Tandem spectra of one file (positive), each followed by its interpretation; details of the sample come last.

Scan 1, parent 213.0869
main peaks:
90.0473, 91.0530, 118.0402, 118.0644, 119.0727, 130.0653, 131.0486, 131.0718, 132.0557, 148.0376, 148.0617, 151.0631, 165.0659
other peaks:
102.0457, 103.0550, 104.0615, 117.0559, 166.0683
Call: Main product ions: 165.0659 C8H9N2O2+, 118.0644 C8H8N+. C9H12N2O4, [M+H]+: NC(CO)C(O)c1ccc([N+](=O)[O-])cc1 or an isomer (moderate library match). Compound class: Benzene and substituted derivatives. RT = 0.5 min

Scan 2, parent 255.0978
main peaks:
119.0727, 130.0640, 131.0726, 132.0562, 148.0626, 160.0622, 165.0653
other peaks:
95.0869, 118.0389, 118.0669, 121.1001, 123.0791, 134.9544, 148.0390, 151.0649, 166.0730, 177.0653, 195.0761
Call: Fragments: 177.0653 C9H9N2O2+, 165.0653 C8H9N2O2+, 130.0640 C9H8N+. The ion is C11H15N2O5+. Likely class: Benzene and substituted derivatives. Confidence 1.00. RT = 1.4 min

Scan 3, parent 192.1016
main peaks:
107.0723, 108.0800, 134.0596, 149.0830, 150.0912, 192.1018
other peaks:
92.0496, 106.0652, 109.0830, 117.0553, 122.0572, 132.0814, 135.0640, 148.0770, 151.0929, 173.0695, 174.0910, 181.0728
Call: The ion is C11H14NO2+. Likely class: Pyridines and derivatives. Confidence 1.00. RT = 2.4 min

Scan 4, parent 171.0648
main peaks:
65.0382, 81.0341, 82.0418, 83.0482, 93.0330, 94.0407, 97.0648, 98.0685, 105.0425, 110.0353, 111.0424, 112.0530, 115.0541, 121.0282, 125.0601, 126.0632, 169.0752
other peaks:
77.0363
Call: Main product ions: 125.0601 C7H9O2+, 97.0648 C6H9O+, 93.0330 C6H5O+. Ion C8H11O4+, likely [M+H]+ of C8H10O4; structure open. Confidence 0.97. RT = 2.5 min.
Chance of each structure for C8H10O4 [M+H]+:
Penicillic acid, C=C(C)C(=O)C(=CC(=O)O)OC, p=46%
5-hydroxy-4-methoxy-5-prop-1-en-2-ylfuran-2-one, C=C(C)C1(O)OC(=O)C=C1OC, p=8%
Aspersclerotiorone G, C=C(OC)C1(O)OC(=O)C=C1C, p=6%
3-methoxy-6,6-dimethylpyran-2,5-dione, COC1=CC(=O)C(C)(C)OC1=O, p=5%
something else, p=35%

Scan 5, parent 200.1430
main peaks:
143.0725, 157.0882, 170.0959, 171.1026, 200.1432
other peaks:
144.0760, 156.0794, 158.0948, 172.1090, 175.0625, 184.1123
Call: Ion C14H18N+, likely [M+H]+ of C14H17N; structure open. Likely class: Quinolines and derivatives. Confidence 0.98. RT = 3.1 min

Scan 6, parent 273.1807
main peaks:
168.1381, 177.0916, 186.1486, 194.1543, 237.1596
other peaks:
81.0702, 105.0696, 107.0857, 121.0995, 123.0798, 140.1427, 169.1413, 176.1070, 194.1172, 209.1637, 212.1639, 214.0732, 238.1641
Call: Main product ions: 237.1596 C13H21N2O2+, 212.1639 C12H22NO2+, 194.1543 C12H20NO+, 186.1486 C10H20NO2+, 177.0916 C11H13O2+, 168.1381 C10H18NO+. Ion C13H25N2O4+; neutral C13H24N2O4, RDBE 3; structure open. RT = 3.2 min

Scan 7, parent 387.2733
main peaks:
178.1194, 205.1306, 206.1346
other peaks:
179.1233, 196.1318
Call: Main product ions: 205.1306 C10H18N2NaO+, 178.1194 C9H17NNaO+. The ion is C20H36N4NaO2+. Confidence 0.98. RT = 3.3 min

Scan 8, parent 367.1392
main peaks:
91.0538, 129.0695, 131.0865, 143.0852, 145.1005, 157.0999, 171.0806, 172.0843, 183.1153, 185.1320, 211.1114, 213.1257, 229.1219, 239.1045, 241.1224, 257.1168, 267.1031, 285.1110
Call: Fragment formulas: 257.1168 C16H17O3+, 213.1257 C15H17O+, 157.0999 C12H13+. Ion C18H23O8+, likely [M+H]+ of C18H22O8; structure open. Confidence 0.90. RT = 3.7 min

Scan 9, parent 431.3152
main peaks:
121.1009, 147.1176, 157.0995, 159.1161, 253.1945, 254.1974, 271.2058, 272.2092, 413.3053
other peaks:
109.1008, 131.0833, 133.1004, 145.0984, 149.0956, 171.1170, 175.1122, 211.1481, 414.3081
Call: Peaks explained: 413.3053 C27H41O3+, 271.2058 C19H27O+, 253.1945 C19H25+. The ion is C27H43O4+. Likely class: Steroids and steroid derivatives. Possibly formed in the source. Confidence 1.00. RT = 3.8 min

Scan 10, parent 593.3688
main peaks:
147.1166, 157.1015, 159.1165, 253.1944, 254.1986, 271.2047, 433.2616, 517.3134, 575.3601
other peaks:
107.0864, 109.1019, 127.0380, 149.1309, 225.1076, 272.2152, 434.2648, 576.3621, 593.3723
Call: Ion C33H53O9+, likely [M+H]+ of C33H52O9; structure open. Likely class: Steroids and steroid derivatives. Confidence 0.96. RT = 3.8 min

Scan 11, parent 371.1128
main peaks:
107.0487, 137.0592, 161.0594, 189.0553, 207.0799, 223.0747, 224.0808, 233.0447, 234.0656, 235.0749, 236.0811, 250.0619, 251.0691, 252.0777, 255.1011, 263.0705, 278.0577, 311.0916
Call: Main product ions: 233.0447 C12H9O5+, 223.0747 C15H11O2+, 161.0594 C10H9O2+, 107.0487 C7H7O+. [M+H]+ of methyl 3-(4-hydroxyphenyl)-2-[(4-hydroxyphenyl)methyl]-4-methoxy-5-oxofuran-2-carboxylate (C20H18O7); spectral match. COC(=O)C1(Cc2ccc(O)cc2)OC(=O)C(OC)=C1c1ccc(O)cc1. Class: Lipids and lipid-like molecules > Fatty Acyls. RT = 3.8 min

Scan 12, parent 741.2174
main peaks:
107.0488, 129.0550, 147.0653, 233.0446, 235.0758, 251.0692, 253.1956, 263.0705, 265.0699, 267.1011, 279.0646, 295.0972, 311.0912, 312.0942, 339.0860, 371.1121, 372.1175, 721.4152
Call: Main product ions: 371.1121 C20H19O7+, 311.0912 C18H15O5+. The ion is C40H37O14+. Confidence 0.96. RT = 3.8 min

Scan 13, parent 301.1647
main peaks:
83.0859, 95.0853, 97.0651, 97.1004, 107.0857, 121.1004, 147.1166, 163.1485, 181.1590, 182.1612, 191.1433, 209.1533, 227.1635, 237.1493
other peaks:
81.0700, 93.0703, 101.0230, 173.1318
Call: Peaks explained: 227.1635 C13H23O3+, 181.1590 C12H21O+, 163.1485 C12H19+. Level 3: related to the [M+H]+ ion of 2-[(1S)-1-carboxyundecyl]-5-oxotetrahydrofuran-2-carboxylic acid, CCCCCCCCCCC(C(=O)O)C1(C(=O)O)CCC(=O)O1, with -C2H4 (-28.0313 Da). Ion C15H25O6+, neutral C15H24O6. The scaffold is a hypothesis. RT = 3.9 min

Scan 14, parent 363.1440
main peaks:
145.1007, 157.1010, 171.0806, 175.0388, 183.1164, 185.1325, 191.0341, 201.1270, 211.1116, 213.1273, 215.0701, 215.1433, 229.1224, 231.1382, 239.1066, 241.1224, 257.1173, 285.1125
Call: Fragments: 257.1173 C16H17O3+, 229.1224 C15H17O2+, 213.1273 C15H17O+, 211.1116 C15H15O+, 175.0388 C10H7O3+, 157.1010 C12H13+. Ion C19H23O7+, likely [M+H]+ of C19H22O7; structure open. Confidence 0.95. RT = 4.0 min

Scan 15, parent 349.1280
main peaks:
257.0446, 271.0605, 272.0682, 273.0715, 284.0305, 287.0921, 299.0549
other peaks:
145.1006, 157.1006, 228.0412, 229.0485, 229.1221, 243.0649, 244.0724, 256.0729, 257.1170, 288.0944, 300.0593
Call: Peaks explained: 287.0921 C16H15O5+, 271.0605 C15H11O5+, 257.1170 C16H17O3+, 243.0649 C14H11O4+, 229.0485 C13H9O4+, 157.1006 C12H13+. Ion C18H21O7+, likely [M+H]+ of C18H20O7; structure open. Confidence 0.94. RT = 4.0 min

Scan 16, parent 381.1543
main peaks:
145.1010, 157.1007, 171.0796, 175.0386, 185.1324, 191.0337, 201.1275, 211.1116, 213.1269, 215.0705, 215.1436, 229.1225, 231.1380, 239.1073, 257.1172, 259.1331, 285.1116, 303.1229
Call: Main product ions: 285.1116 C17H17O4+, 257.1172 C16H17O3+, 231.1380 C15H19O2+, 229.1225 C15H17O2+, 213.1269 C15H17O+, 145.1010 C11H13+. Ion C19H25O8+, likely [M+H]+ of C19H24O8; structure open. Confidence 0.79. RT = 4.0 min

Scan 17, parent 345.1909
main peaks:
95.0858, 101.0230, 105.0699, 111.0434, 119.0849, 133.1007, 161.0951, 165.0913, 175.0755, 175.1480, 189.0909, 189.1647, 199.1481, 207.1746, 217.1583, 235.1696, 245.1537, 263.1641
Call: Assigned ions: 263.1641 C16H23O3+, 245.1537 C16H21O2+, 235.1696 C15H23O2+, 217.1583 C15H21O+, 175.1480 C13H19+, 111.0434 C6H7O2+. Ion C17H29O7+, likely [M+H]+ of C17H28O7; structure open. Confidence 0.97. RT = 4.1 min.
Chance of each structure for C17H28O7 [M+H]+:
3-hydroxytetradec-13-ene-1,3,4-tricarboxylic acid, C=CCCCCCCCCC(C(=O)O)C(O)(CCC(=O)O)C(=O)O, p=7%
O=C1CCC(C(=O)O)(C(CCCCCCCCCCO)C(=O)O)O1, p=6%
O=C(O)CCCCCCCCCCC(=O)CC(CC(=O)O)C(=O)O (in silico), p=3%
something else, p=84%

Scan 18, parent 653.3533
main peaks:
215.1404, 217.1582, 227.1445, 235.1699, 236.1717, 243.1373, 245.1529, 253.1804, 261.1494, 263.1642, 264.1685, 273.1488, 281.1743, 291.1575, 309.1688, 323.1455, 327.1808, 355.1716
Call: Assigned ions: 263.1642 C16H23O3+, 235.1699 C15H23O2+. The ion is C34H53O12+. Confidence 0.99. RT = 4.1 min.
Chance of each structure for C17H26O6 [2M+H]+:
2-(1-carboxyundec-10-enyl)-5-oxooxolane-2-carboxylic acid, C=CCCCCCCCCC(C(=O)O)C1(C(=O)O)CCC(=O)O1, p=30%
CCCCCCC1C=CC(C(C)C(=O)O)C(C(=O)O)C1C(=O)O, p=7%
CC1=C(C(=O)O)C(CCCCCCCCCCC(=O)O)OC1=O (in silico), p=3%
something else, p=60%

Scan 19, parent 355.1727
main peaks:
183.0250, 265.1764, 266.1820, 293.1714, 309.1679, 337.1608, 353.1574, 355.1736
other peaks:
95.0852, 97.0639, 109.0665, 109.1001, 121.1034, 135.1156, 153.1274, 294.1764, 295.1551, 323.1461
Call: Fragments: 337.1608 C16H26NaO6+, 309.1679 C15H26NaO5+, 265.1764 C14H26NaO3+. Ion C16H28NaO7+, likely [M+Na]+ of C16H28O7; structure open. Likely class: Carboxylic acids and derivatives. Confidence 0.98. RT = 4.2 min.
Chance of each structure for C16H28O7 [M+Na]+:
2-hydroxytridecane-1,2,3-tricarboxylic acid, CCCCCCCCCCC(C(=O)O)C(O)(CC(=O)O)C(=O)O, p=21%
2-hydroxy-2-[2-(8-methylnonoxy)-2-oxoethyl]butanedioic acid, CC(C)CCCCCCCOC(=O)CC(O)(CC(=O)O)C(=O)O, p=11%
2-hydroxy-11-methyldodecane-1,2,3-tricarboxylic acid, CC(C)CCCCCCCC(C(=O)O)C(O)(CC(=O)O)C(=O)O, p=4%
2-hydroxy-6,10-dimethylundecane-1,2,3-tricarboxylic acid, CC(C)CCCC(C)CCC(C(=O)O)C(O)(CC(=O)O)C(=O)O, p=3%
something else, p=61%

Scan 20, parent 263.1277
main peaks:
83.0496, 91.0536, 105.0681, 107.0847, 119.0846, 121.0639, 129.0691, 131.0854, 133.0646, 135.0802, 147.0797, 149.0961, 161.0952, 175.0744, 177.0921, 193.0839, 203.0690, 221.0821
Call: Fragments: 175.0744 C11H11O2+, 147.0797 C10H11O+. Ion C15H19O4+, likely [M+H]+ of C15H18O4; structure open. Confidence 0.91. RT = 4.2 min.
Chance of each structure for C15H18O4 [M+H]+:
CC=CC(=O)C1C(=O)OC(C)(C=CC=CCC)C1=O, p=14%
Cyclogregatin, CCC=CC=CC1(C)OC2=C(C(=O)CC(C)O2)C1=O, p=10%
something else, p=76%

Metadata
Organism: Tetracladium marchalianum
Instrument: impact HD
Preparation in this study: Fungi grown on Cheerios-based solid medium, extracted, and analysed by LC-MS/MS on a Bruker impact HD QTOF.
Material: fungal culture extract
Medium: Cheerios-based medium
Title: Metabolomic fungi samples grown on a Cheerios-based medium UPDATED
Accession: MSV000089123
